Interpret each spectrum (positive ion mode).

{"title": "F1", "precursorMz": 232.1695, "charge": "1+", "productMz": [83.085,86.060,91.054,98.060,100.076,119.085,126.091,147.117,232.169], "int": [13,62,13,148,21,311,194,32,999], "ion": ["C6H11+","C4H8NO+","C7H7+","C5H8NO+","C5H10NO+","C9H11+","C7H12NO+","C11H15+","precursor"]}
Annotation: Ion formula C15H22NO+; adduct and structure open. Estimated probability 1.00. Retention 5.2 min.

{"title": "F2", "precursorMz": 453.3356, "charge": "1+", "productMz": [81.070,93.070,95.085,105.070,107.085,109.101,119.085,121.101,131.085,133.101,135.117,145.101,147.117,159.117,161.132,185.132,199.148,201.164,211.148,213.164,227.143,227.179,245.154,247.169,319.242,337.252,355.263,356.266], "int": [78,57,72,71,107,47,98,56,47,81,53,98,72,93,48,74,77,46,58,93,66,54,92,102,53,58,999,61], "ion": ["C6H9+","C7H9+","C7H11+","C8H9+","C8H11+","C8H13+","C9H11+","","C10H11+","C10H13+","C10H15+","C11H13+","C11H15+","C12H15+","C12H17+","C14H17+","C15H19+","C15H21+","C16H19+","C16H21+","C16H19O+","C17H23+","C16H21O2+","C16H23O2+","C24H31+","C24H33O+","C24H35O2+",""]}
Annotation: Ion formula C30H45O3+; adduct and structure open. Estimated probability 0.99. Retention 5.2 min.

{"title": "F3", "precursorMz": 327.2679, "charge": "1+", "productMz": [81.070,93.070,95.085,105.070,107.085,109.101,119.085,121.101,131.085,133.101,135.117,145.101,147.117,149.132,159.117,161.132,163.148,173.132,175.148,187.148,189.164,199.148,201.163,213.163,215.179,227.180,309.257,327.268], "int": [54,46,72,77,98,67,82,80,29,76,41,56,245,139,77,441,87,29,73,41,35,80,192,72,216,59,433,999], "ion": ["C6H9+","C7H9+","C7H11+","C8H9+","C8H11+","C8H13+","C9H11+","","C10H11+","C10H13+","C10H15+","C11H13+","C11H15+","C11H17+","C12H15+","C12H17+","C12H19+","C13H17+","C13H19+","C14H19+","C14H21+","C15H19+","C15H21+","C16H21+","C16H23+","C17H23+","C23H33+","precursor"]}
Annotation: Ion formula C23H35O+; adduct and structure open. Estimated probability 1.00. Retention 5.2 min.
Structure candidates for C23H34O [M+H]+, most likely first: C=C1C=CCC23CCC4C(CCC5CC(O)CCC54C)C2CCC13 7% | C#CC(C)C1CCC2C3CC=C4CC(O)CCC4(C)C3CCC12C 6% | CC1CC(O)CC2CCC3=C4CCC5CCCCC5C4=CCC3C12 3% | other 84%

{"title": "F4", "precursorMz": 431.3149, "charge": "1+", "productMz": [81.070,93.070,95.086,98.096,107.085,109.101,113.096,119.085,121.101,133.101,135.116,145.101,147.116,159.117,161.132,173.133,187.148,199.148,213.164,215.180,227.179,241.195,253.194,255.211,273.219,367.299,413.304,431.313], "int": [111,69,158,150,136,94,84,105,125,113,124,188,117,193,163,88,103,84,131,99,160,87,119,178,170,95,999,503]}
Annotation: Not annotated. Retention 5.2 min.

{"title": "F5", "precursorMz": 399.3250, "charge": "1+", "productMz": [69.070,81.070,95.086,105.070,107.085,109.101,119.085,121.101,131.085,133.101,135.117,145.101,147.117,149.132,157.101,159.117,161.132,169.101,171.116,173.132,185.132,187.148,199.148,253.195,255.211,271.205,381.315,399.327], "int": [90,219,212,111,176,162,94,133,80,123,112,246,177,104,124,240,79,100,130,117,117,81,123,215,371,131,999,917], "ion": ["C5H9+","C6H9+","C7H11+","C8H9+","C8H11+","C8H13+","C9H11+","","C10H11+","C10H13+","C10H15+","C11H13+","C11H15+","C11H17+","C12H13+","C12H15+","C12H17+","C13H13+","C13H15+","C13H17+","C14H17+","C14H19+","C15H19+","C19H25+","C19H27+","C19H27O+","C27H41O+","precursor"]}
Annotation: Ion formula C27H43O2+; adduct and structure open. Estimated probability 1.00. Retention 5.3 min.

{"title": "F6", "precursorMz": 389.2684, "charge": "1+", "productMz": [81.070,93.070,95.085,97.065,105.070,107.085,109.065,119.085,121.101,123.080,131.085,133.101,145.101,159.117,161.132,171.117,183.116,211.148,213.164,227.144,243.138,307.241,317.225,335.237,343.264,353.247,371.258,389.269], "int": [121,79,133,387,91,166,395,88,88,71,73,98,99,109,85,91,100,114,112,81,102,184,97,337,87,852,999,551], "ion": ["C6H9+","C7H9+","C7H11+","C6H9O+","C8H9+","C8H11+","C7H9O+","C9H11+","","C8H11O+","C10H11+","C10H13+","C11H13+","C12H15+","C12H17+","C13H15+","C14H15+","C16H19+","C16H21+","C16H19O+","C16H19O2+","C23H31+","","C24H31O+","C23H35O2+","C24H33O2+","C24H35O3+","precursor"]}
Annotation: Ion formula C24H37O4+; adduct and structure open. Class: Steroids and steroid derivatives. Estimated probability 1.00. Retention 5.3 min.

{"title": "F7", "precursorMz": 343.2840, "charge": "1+", "productMz": [67.055,69.070,81.070,83.085,93.070,95.085,97.065,97.101,99.080,107.085,109.101,119.085,121.101,123.117,133.101,135.117,137.133,147.117,149.133,159.117,161.133,165.127,179.142,187.148,243.211,261.221,279.232,325.294], "int": [451,194,913,203,198,999,98,123,120,198,621,138,216,272,181,242,117,131,125,117,219,112,122,98,171,382,891,91], "ion": ["C5H7+","C5H9+","C6H9+","C6H11+","C7H9+","C7H11+","C6H9O+","C7H13+","C6H11O+","C8H11+","C8H13+","C9H11+","","C9H15+","C10H13+","C10H15+","C10H17+","C11H15+","C11H17+","C12H15+","","","","C14H19+","","C18H29O+","C18H31O2+",""]}
Annotation: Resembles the [M+H]+ spectrum of FA 18:1;O2 (m/z 315.2530); the precursor differs by +C2H4. Formula C20H38O4, [M+H]+. Treat the relationship as a lead only. Retention 5.3 min.

{"title": "F8", "precursorMz": 293.2108, "charge": "1+", "productMz": [67.055,69.070,79.054,81.070,91.054,93.070,95.049,95.085,105.070,107.085,109.101,111.080,119.086,121.101,131.086,133.101,135.080,135.117,145.101,147.117,149.096,151.112,163.112,173.133,229.159,247.170,275.201,293.210], "int": [368,153,184,584,170,301,175,572,147,250,316,154,157,270,142,268,206,161,225,161,200,229,198,209,150,230,393,999], "ion": ["C5H7+","C5H9+","C6H7+","C6H9+","C7H7+","C7H9+","C6H7O+","C7H11+","C8H9+","C8H11+","C8H13+","C7H11O+","C9H11+","","C10H11+","C10H13+","C9H11O+","C10H15+","C11H13+","C11H15+","C10H13O+","C10H15O+","C11H15O+","C13H17+","C16H21O+","C16H23O2+","C18H27O2+","precursor"]}
Annotation: Ion formula C18H29O3+; adduct and structure open. Class: Fatty Acyls. Estimated probability 1.00. Retention 5.3 min.

{"title": "F9", "precursorMz": 243.2105, "charge": "1+", "productMz": [67.055,69.070,81.070,87.026,91.054,93.070,95.085,98.060,105.070,107.085,109.101,117.070,119.085,121.101,131.085,133.101,135.117,145.101,147.117,149.132,157.101,159.117,161.132,173.132,175.148,187.148,201.164,243.211], "int": [64,40,122,25,52,73,83,31,71,61,60,34,73,91,88,99,115,103,151,75,30,144,176,182,47,129,38,999], "ion": ["C5H7+","C5H9+","C6H9+","","C7H7+","C7H9+","C7H11+","","C8H9+","C8H11+","C8H13+","C9H9+","C9H11+","","C10H11+","C10H13+","C10H15+","C11H13+","C11H15+","C11H17+","C12H13+","C12H15+","C12H17+","C13H17+","C13H19+","C14H19+","C15H21+","precursor"]}
Annotation: Ion formula C18H27+; adduct and structure open. Estimated probability 1.00. Retention 5.3 min.

{"title": "F10", "precursorMz": 255.1589, "charge": "1+", "productMz": [67.054,69.070,81.070,83.086,91.054,93.070,95.085,105.070,107.086,109.101,119.085,121.101,131.085,133.101,135.117,145.101,147.117,149.133,157.101,159.117,161.132,163.111,171.116,173.132,185.133,187.147,199.147,213.165], "int": [154,135,385,208,116,272,472,384,331,308,229,269,252,329,266,619,999,126,123,833,630,148,197,932,322,163,464,273], "ion": ["C5H7+","C5H9+","C6H9+","C6H11+","C7H7+","C7H9+","C7H11+","C8H9+","C8H11+","C8H13+","C9H11+","","C10H11+","C10H13+","C10H15+","C11H13+","C11H15+","C11H17+","C12H13+","C12H15+","C12H17+","C11H15O+","C13H15+","C13H17+","","","",""]}
Annotation: Best ion formula, uncertain: C14H23O4+. Estimated probability 0.59. Retention 5.3 min.

{"title": "F11", "precursorMz": 255.2104, "charge": "1+", "productMz": [67.055,81.070,83.086,93.070,95.086,105.070,107.086,109.101,117.070,119.086,121.101,131.085,133.101,135.116,145.101,147.117,157.101,159.116,161.132,163.112,173.132,175.148,185.132,187.148,199.148,213.163,227.179,255.210], "int": [24,68,44,44,68,69,60,37,22,29,50,35,37,34,117,133,23,130,82,27,124,23,48,34,63,29,22,999], "ion": ["C5H7+","C6H9+","C6H11+","C7H9+","C7H11+","C8H9+","C8H11+","C8H13+","C9H9+","C9H11+","","C10H11+","C10H13+","C10H15+","C11H13+","C11H15+","C12H13+","C12H15+","C12H17+","","C13H17+","C13H19+","C14H17+","C14H19+","C15H19+","C16H21+","C17H23+","precursor"]}
Annotation: Ion formula C19H27+; adduct and structure open. Class: Steroids and steroid derivatives. Possibly formed in the source. Estimated probability 1.00. Retention 5.3 min.

{"title": "F12", "precursorMz": 229.1948, "charge": "1+", "productMz": [55.055,67.054,69.070,81.070,83.086,91.054,93.070,95.085,105.070,107.085,109.101,117.070,119.085,121.101,123.117,131.086,133.101,135.117,145.101,147.117,149.132,159.117,161.133,173.132,187.148,201.163,211.148,229.195], "int": [10,39,9,70,14,20,57,89,48,57,69,12,65,92,10,36,111,80,45,113,42,77,17,106,57,29,17,999], "ion": ["C4H7+","C5H7+","C5H9+","C6H9+","C6H11+","C7H7+","C7H9+","C7H11+","C8H9+","C8H11+","C8H13+","C9H9+","C9H11+","","C9H15+","C10H11+","C10H13+","C10H15+","C11H13+","C11H15+","C11H17+","C12H15+","C12H17+","C13H17+","C14H19+","C15H21+","","precursor"]}
Annotation: Ion formula C17H25+; adduct and structure open. Estimated probability 0.99. Retention 5.4 min.

{"title": "F13", "precursorMz": 442.3523, "charge": "1+", "productMz": [60.081,69.070,81.070,83.085,85.028,97.101,144.102,442.352], "int": [138,65,54,52,999,52,42,608], "ion": ["C3H10N+","C5H9+","C6H9+","C6H11+","C4H5O2+","C7H13+","C7H14NO2+","precursor"]}
Annotation: acylcarnitine; CAR 18:1;O; C25H47NO5; [M+H]+. Retention 5.4 min.

{"title": "F14", "precursorMz": 297.2419, "charge": "1+", "productMz": [55.055,67.054,69.070,79.054,81.070,83.086,93.070,95.085,97.101,105.070,107.085,109.101,119.085,121.101,123.117,131.085,133.101,135.117,137.132,145.101,147.117,149.132,161.132,173.132,243.211,261.221,279.232,297.244], "int": [85,414,235,113,668,141,193,715,141,69,196,488,81,266,239,78,109,224,137,73,111,112,113,98,134,365,999,103], "ion": ["C4H7+","C5H7+","C5H9+","C6H7+","C6H9+","C6H11+","C7H9+","C7H11+","C7H13+","C8H9+","C8H11+","C8H13+","C9H11+","","C9H15+","C10H11+","C10H13+","C10H15+","C10H17+","C11H13+","C11H15+","C11H17+","C12H17+","","C18H27+","C18H29O+","C18H31O2+","precursor"]}
Annotation: Ion formula C18H33O3+; adduct and structure open. Estimated probability 1.00. Retention 5.4 min.

{"title": "F15", "precursorMz": 368.2787, "charge": "1+", "productMz": [60.081,85.028,189.163,368.279], "int": [157,999,83,470], "ion": ["C3H10N+","C4H5O2+","C14H21+","precursor"]}
Annotation: Ion formula C21H38NO4+; adduct and structure open. Class: Fatty Acyls. Estimated probability 1.00. Retention 5.4 min.

{"title": "F16", "precursorMz": 221.1533, "charge": "1+", "productMz": [55.055,69.070,79.054,81.070,85.065,93.070,95.086,105.070,107.086,109.065,119.085,121.101,127.075,133.101,143.085,147.080,147.117,159.117,161.096,161.132,165.091,175.112,175.148,185.133,193.158,203.143,221.154], "int": [40,41,67,163,50,137,138,168,369,67,194,85,44,176,42,62,93,188,81,999,96,88,246,163,49,375,948], "ion": ["C4H7+","C5H9+","C6H7+","C6H9+","C5H9O+","C7H9+","C7H11+","C8H9+","C8H11+","C7H9O+","C9H11+","","C7H11O2+","C10H13+","C11H11+","C10H11O+","C11H15+","C12H15+","C11H13O+","C12H17+","C10H13O2+","C12H15O+","C13H19+","C14H17+","C13H21O+","C14H19O+","precursor"]}
Annotation: Ion C14H21O2+, likely [M+H]+ of C14H20O2; structure open. Estimated probability 0.86. Retention 5.4 min.

{"title": "F17", "precursorMz": 311.2035, "charge": "1+", "productMz": [67.055,69.070,79.054,81.070,85.011,87.026,93.070,95.086,97.011,99.026,101.042,107.085,109.101,113.042,121.101,127.021,133.101,135.117,141.037,145.032,147.117,157.105,159.048,171.120,217.195,251.183,293.192,311.203], "int": [117,78,75,200,90,214,120,200,78,68,93,82,76,67,87,145,79,64,185,65,56,208,66,163,70,158,69,999], "ion": ["C5H7+","C5H9+","C6H7+","C6H9+","C4H5S+","C4H7S+","C7H9+","C7H11+","C5H5S+","C5H7S+","C5H9S+","C8H11+","C8H13+","C6H9S+","","C6H7OS+","C10H13+","C10H15+","C7H9OS+","C6H9O2S+","C11H15+","C9H17S+","C7H11O2S+","C10H19S+","C16H25+","C16H27S+","","precursor"]}
Annotation: Precursor ion composition C18H31O2S+; no structure assigned. Retention 5.4 min.

{"title": "F18", "precursorMz": 161.1322, "charge": "1+", "productMz": [67.055,69.070,79.054,81.070,91.054,93.070,95.085,105.070,107.085,117.070,119.086,131.085,133.101,143.086,161.133], "int": [44,43,47,115,157,95,43,403,28,25,396,17,293,20,999], "ion": ["C5H7+","C5H9+","C6H7+","C6H9+","C7H7+","C7H9+","C7H11+","C8H9+","C8H11+","C9H9+","C9H11+","C10H11+","C10H13+","","precursor"]}
Annotation: Ion formula C12H17+; adduct and structure open. Estimated probability 0.99. Retention 5.4 min.

{"title": "F19", "precursorMz": 201.1483, "charge": "1+", "productMz": [59.050,67.055,81.070,83.086,95.085,109.101,119.085,137.096,145.101,155.106,173.117], "int": [41,546,66,53,73,999,93,46,53,81,241], "ion": ["C3H7O+","C5H7+","C6H9+","C6H11+","C7H11+","C8H13+","C9H11+","C9H13O+","","C9H15O2+","C9H17O3+"]}
Annotation: Ion C11H21O3+, likely [M+H]+ of C11H20O3; structure open. Estimated probability 0.98. Retention 5.4 min.
Structure candidates for C11H20O3 [M+H]+, most likely first: Ethyl 9-oxononanoate, CCOC(=O)CCCCCCCC=O 10% | other 90%

{"title": "F20", "precursorMz": 195.1377, "charge": "1+", "productMz": [55.055,67.055,69.070,79.054,81.033,81.070,83.049,83.086,85.065,91.054,93.070,95.085,97.065,105.070,107.085,111.080,117.070,121.065,121.101,131.085,133.101,135.080,135.117,149.096,149.132,159.117,177.128,195.138], "int": [108,568,160,325,131,999,118,152,91,260,724,417,161,117,370,99,173,265,180,197,340,85,631,117,382,331,286,463], "ion": ["C4H7+","C5H7+","C5H9+","C6H7+","C5H5O+","C6H9+","C5H7O+","C6H11+","C5H9O+","C7H7+","C7H9+","C7H11+","C6H9O+","C8H9+","C8H11+","C7H11O+","C9H9+","C8H9O+","","C10H11+","C10H13+","C9H11O+","C10H15+","C10H13O+","C11H17+","C12H15+","C12H17O+","precursor"]}
Annotation: Ion formula C12H19O2+; adduct and structure open. Estimated probability 1.00. Retention 5.4 min.

{"title": "F21", "precursorMz": 109.1011, "charge": "1+", "productMz": [55.055,67.055,79.054,81.070,109.101], "int": [71,999,43,264,820], "ion": ["C4H7+","C5H7+","C6H7+","C6H9+","precursor"]}
Annotation: Ion formula C8H13+; adduct and structure open. Estimated probability 1.00. Retention 5.4 min.

{"title": "F22", "precursorMz": 429.2994, "charge": "1+", "productMz": [95.086,105.070,107.086,109.101,119.086,121.065,121.101,125.096,131.086,133.101,145.101,147.117,149.096,153.092,159.117,161.133,173.133,179.107,195.101,215.179,233.190,253.195,271.205,317.247,347.256,365.266,411.287,429.297], "int": [115,56,135,93,122,147,101,74,56,112,72,76,196,71,88,57,64,59,999,913,150,86,70,69,132,86,220,138], "ion": ["C7H11+","C8H9+","C8H11+","C8H13+","C9H11+","C8H9O+","","C8H13O+","C10H11+","C10H13+","C11H13+","C11H15+","C10H13O+","C9H13O2+","C12H15+","C12H17+","C13H17+","C11H15O2+","C11H15O3+","C16H23+","C16H25O+","C19H25+","C19H27O+","C21H33O2+","","","","precursor"]}
Annotation: Ion formula C27H41O4+; adduct and structure open. Estimated probability 0.99. Retention 5.5 min.

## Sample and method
Source given for the study: environmental samples
MS platform: Q Exactive
Preparation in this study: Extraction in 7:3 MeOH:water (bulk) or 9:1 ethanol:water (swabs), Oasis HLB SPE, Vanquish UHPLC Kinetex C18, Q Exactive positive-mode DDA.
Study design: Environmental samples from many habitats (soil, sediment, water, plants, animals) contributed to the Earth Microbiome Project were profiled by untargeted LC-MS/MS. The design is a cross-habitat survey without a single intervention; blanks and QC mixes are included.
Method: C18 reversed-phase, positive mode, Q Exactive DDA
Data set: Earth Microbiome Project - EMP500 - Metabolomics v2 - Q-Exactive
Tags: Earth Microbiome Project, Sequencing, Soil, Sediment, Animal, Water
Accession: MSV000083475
